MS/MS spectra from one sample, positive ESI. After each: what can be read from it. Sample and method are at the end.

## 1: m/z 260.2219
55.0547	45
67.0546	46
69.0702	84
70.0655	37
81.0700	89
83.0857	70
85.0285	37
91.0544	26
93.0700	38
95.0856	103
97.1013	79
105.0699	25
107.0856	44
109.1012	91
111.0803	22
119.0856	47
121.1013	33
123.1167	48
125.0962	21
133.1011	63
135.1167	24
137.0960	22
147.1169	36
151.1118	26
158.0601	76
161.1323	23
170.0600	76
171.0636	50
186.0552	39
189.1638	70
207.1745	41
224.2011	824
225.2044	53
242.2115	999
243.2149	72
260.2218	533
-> Fragments: 242.2115 C14H28NO2+, 224.2011 C14H26NO+, 109.1012 C8H13+, 95.0856 C7H11+, 81.0700 C6H9+, 69.0702 C5H9+. Ion C14H30NO3+, likely [M+H]+ of C14H29NO3; structure open. RT 3.0 min.

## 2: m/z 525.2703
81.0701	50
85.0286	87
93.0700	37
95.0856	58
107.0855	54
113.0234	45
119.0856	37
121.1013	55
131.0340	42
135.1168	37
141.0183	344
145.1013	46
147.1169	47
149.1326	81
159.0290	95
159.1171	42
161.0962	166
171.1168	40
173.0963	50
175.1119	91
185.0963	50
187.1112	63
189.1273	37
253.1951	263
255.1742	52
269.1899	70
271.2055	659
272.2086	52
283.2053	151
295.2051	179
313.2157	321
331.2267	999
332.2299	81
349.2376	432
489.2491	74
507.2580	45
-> Ion C27H41O10+, likely [M+H]+ of C27H40O10; structure open. Class: Steroids and steroid derivatives. RT 3.1 min.
Possible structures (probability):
- CC12CC(=O)C3C(CCC4CC(OC5OC(C(=O)O)C(O)C(O)C5O)CCC43C)C1CCC2C(=O)CO as [M+H]+ (17%)
- Cortolone-3-glucuronide, CC12CC(OC3OC(C(=O)O)C(O)C(O)C3O)CCC1CCC1C2C(=O)CC2(C)C1CCC2(O)C(O)CO as [M+H-H2O]+ (11%)
- CC12CC(=O)C3C(CCC4CC(O)CCC43C)C1CCC2C(=O)COC1OC(C(=O)O)C(O)C(O)C1O as [M+H]+ (10%)
- something else (62%)

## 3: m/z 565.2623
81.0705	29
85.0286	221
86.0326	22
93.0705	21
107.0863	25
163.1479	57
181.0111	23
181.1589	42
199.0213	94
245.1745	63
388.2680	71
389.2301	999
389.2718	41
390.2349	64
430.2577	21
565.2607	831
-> Ion C27H42NaO11+, likely [M+Na]+ of C27H42O11; structure open. RT 3.2 min.
Possible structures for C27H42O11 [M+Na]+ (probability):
- Cortolone-3-glucuronide, CC12CC(OC3OC(C(=O)O)C(O)C(O)C3O)CCC1CCC1C2C(=O)CC2(C)C1CCC2(O)C(O)CO (21%)
- CC12CCC(O)CC1CCC1C2C(O)CC2(C)C1CCC2(O)C(=O)COC1OC(C(=O)O)C(O)C(O)C1O (9%)
- CC12CCC(OC3OC(C(=O)O)C(O)C(O)C3O)CC1CCC1C2C(=O)CC2(C)C1CCC2(O)C(O)CO (4%)
- something else (66%)

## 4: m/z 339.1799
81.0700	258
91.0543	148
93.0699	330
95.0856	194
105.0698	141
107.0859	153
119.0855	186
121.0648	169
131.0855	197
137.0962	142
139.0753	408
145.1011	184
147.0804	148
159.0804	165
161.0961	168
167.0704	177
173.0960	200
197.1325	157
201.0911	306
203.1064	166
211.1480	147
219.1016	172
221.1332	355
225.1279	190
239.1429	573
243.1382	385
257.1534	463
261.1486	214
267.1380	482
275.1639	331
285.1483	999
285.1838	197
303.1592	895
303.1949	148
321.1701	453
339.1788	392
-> Peaks explained: 321.1701 C18H25O5+, 303.1592 C18H23O4+, 285.1483 C18H21O3+, 267.1380 C18H19O2+, 257.1534 C17H21O2+, 239.1429 C17H19O+. Composition C18H27O6+; not identified further. RT 3.2 min.

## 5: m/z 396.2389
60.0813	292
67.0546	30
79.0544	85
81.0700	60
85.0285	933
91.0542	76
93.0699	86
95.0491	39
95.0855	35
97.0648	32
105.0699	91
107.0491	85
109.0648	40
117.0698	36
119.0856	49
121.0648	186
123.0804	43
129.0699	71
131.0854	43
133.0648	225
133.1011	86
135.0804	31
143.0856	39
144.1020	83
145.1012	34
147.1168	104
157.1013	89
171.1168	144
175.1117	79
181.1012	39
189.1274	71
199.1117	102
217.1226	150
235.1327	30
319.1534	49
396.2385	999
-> Fragment formulas: 217.1226 C14H17O2+, 171.1168 C13H15+, 133.0648 C9H9O+, 121.0648 C8H9O+, 85.0285 C4H5O2+, 60.0813 C3H10N+. Fragments are those of a acylcarnitine. Mass fits CAR 14:4;O2, C21H33NO6, as [M+H]+. RT 3.3 min.

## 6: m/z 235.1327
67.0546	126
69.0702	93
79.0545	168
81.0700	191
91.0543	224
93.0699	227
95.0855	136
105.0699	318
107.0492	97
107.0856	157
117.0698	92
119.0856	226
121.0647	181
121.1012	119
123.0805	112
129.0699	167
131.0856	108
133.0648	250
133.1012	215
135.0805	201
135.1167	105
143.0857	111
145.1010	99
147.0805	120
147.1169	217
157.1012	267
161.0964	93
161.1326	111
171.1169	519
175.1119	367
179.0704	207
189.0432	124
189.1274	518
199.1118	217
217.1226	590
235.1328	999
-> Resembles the [M+H]+ spectrum of Terrecyclic Acid (C=C1C(=O)CC2C3CCC(C(=O)O)C12CC3(C)C, m/z 249.1485); the precursor differs by -CH2. (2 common, 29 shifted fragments) Formula C14H18O3, [M+H]+. Likely change: one CH2 fewer (demethylated form or lower homolog). The formula is firmer than the structure. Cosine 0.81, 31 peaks. RT 3.3 min.

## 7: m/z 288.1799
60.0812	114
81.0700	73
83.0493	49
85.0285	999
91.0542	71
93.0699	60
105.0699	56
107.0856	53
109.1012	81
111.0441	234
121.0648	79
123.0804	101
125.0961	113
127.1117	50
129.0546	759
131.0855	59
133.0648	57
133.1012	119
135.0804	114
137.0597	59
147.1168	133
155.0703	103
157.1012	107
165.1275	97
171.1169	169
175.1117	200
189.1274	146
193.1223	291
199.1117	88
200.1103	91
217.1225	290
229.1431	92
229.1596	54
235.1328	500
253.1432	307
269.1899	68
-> Peaks explained: 129.0546 C6H9O3+, 85.0285 C4H5O2+. acylcarnitine; CAR 7:1;O; C14H25NO5; [M+H]+. RT 3.4 min.

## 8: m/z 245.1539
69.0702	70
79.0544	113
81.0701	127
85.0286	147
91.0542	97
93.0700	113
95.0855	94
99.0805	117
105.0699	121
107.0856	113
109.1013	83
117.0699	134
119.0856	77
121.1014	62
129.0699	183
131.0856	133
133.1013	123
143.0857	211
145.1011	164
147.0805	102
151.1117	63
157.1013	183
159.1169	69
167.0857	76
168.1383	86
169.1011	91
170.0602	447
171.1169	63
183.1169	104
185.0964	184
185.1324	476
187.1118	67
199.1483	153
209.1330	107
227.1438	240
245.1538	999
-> Fragment formulas: 227.1438 C16H19O+, 185.1324 C14H17+, 185.0964 C13H13O+, 157.1013 C12H13+, 143.0857 C11H11+, 129.0699 C10H9+. Composition C16H21O2+; not identified further. RT 3.4 min.

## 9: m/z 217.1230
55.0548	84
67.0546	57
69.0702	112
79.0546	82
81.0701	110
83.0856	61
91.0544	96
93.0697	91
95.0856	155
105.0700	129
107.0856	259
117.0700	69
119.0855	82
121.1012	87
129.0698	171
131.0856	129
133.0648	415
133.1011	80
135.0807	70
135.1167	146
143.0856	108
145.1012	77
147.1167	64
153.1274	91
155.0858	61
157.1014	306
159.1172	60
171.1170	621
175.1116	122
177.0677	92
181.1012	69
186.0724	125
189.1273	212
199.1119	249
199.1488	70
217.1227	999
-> Composition C14H17O2+; not identified further. RT 3.5 min.

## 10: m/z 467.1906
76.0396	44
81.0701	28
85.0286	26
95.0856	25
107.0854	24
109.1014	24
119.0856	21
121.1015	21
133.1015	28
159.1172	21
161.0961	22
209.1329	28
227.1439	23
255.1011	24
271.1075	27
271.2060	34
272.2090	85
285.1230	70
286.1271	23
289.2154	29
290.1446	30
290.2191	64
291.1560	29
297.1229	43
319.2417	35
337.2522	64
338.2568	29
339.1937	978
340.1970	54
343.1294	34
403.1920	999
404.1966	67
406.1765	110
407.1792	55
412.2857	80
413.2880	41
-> No annotation. RT 3.5 min.

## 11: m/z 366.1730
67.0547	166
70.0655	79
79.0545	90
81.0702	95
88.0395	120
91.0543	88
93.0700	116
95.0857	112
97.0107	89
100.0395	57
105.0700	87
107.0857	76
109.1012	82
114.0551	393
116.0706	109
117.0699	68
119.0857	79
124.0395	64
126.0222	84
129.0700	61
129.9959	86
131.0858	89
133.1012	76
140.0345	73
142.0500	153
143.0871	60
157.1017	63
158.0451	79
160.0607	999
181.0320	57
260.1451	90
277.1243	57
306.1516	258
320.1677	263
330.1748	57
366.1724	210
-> Ion C19H28NO4S+, likely [M+H]+ of C19H27NO4S; structure open. RT 3.6 min.

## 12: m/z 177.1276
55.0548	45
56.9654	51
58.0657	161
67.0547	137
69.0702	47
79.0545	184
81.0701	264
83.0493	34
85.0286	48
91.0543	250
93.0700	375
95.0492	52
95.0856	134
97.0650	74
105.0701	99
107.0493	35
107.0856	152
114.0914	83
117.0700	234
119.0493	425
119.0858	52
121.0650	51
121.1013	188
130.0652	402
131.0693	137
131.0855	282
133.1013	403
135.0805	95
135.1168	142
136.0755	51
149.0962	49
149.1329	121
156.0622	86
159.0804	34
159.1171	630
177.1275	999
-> Composition C12H17O+; not identified further. RT 3.6 min.

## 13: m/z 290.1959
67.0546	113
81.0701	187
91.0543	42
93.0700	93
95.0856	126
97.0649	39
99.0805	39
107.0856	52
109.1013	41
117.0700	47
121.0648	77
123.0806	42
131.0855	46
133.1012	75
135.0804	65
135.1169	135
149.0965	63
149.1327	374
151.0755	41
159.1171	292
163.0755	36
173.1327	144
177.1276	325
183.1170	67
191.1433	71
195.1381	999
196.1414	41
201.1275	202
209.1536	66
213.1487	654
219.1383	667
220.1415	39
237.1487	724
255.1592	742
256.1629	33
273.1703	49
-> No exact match. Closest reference: FA 13:1;O3 ([M+NH4]+ 278.1962), shifted by +12.0000 (+C). 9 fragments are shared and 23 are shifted. Formula C14H24O5, [M+NH4]+. The formula is firmer than the structure. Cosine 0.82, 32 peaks. RT 3.6 min.

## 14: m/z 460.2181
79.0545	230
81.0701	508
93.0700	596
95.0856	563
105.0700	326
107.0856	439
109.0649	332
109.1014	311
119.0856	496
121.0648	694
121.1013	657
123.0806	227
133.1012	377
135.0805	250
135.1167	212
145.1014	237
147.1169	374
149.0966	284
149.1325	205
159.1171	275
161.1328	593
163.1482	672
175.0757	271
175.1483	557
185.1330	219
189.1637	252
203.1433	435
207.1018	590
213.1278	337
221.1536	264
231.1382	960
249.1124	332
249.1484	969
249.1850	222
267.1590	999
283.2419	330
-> Peaks explained: 267.1590 C15H23O4+, 249.1484 C15H21O3+, 231.1382 C15H19O2+. Ion C21H34NO10+, likely [M+NH4]+ of C21H30O10; structure open. RT 3.7 min.

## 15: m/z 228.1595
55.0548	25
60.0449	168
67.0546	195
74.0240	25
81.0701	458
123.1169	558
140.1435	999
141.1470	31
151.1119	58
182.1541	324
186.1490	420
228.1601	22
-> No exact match. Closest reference: 1-acetamido-4-methylcyclohexane-1-carboxylic acid, CC(=O)NC1(C(=O)O)CCC(C)CC1 ([M+H]+ 200.1281), shifted by +28.0313 (+C2H4). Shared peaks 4, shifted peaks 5. That gives C12H21NO3 ([M+H]+). The link is tentative. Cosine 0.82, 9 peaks. RT 3.7 min.

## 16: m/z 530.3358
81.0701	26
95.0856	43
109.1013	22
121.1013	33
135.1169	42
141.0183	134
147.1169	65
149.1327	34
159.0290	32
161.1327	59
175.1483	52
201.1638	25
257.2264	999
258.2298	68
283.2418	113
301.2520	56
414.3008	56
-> Assigned ions: 414.3008 C26H40NO3+, 283.2418 C21H31+, 257.2264 C19H29+, 161.1327 C12H17+, 147.1169 C11H15+, 141.0183 C6H5O4+. Ion C27H48NO9+, likely [M+NH4]+ of C27H44O9; structure open. RT 3.8 min.
Possible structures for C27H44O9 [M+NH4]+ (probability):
- Pregnanetriol 3a-O-b-glucuronide, CC(O)C1(O)CCC2C3CCC4CC(OC5OC(C(=O)O)C(O)C(O)C5O)CCC4(C)C3CCC21C (36%)
- CC(O)C1CCC2C3CC(OC4OC(C(=O)O)C(O)C(O)C4O)C4CC(O)CCC4(C)C3CCC12C (7%)
- CC(O)C1CCC2C3CC(O)C4CC(OC5OC(C(=O)O)C(O)C(O)C5O)CCC4(C)C3CCC12C (6%)
- CC12CCC(O)CC1CCC1C2CCC2(C)C(C(CO)OC3OC(C(=O)O)C(O)C(O)C3O)CCC12 (4%)
- something else (47%)

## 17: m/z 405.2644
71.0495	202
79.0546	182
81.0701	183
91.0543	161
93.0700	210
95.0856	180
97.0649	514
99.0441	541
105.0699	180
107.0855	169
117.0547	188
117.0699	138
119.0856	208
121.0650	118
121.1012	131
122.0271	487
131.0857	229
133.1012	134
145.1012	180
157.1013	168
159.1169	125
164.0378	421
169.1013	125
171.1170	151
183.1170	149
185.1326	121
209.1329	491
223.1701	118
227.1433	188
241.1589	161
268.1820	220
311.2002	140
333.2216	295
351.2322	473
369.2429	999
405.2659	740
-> Fragment formulas: 369.2429 C24H33O3+, 99.0441 C5H7O2+. Composition C24H37O5+; not identified further. RT 3.8 min.

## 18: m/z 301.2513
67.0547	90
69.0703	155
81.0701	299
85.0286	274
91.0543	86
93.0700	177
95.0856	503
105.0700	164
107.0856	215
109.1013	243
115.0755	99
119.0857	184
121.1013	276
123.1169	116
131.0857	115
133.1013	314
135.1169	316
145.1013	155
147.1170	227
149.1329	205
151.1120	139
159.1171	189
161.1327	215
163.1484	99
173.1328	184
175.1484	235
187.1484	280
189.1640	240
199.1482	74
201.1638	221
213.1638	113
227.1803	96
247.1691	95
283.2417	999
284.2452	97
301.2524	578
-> Level 3: related to the [M+H-H2O]+ ion of Androsterone, CC12CCC3C(CCC4CC(O)CCC43C)C1CCC2=O, with +C2H4 (+28.0313 Da). (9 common, 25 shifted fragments) Ion formula C21H33O+. The formula is firmer than the structure. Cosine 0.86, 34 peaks. RT 3.9 min.

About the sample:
Organism or sample type: Homo sapiens
MS platform: Q Exactive
This injection: method: C18 positive ESI, Q Exactive; clinical group: healthy; material: urine; extract: methanol
Project: Amerindians UrbanizationGradient
Repository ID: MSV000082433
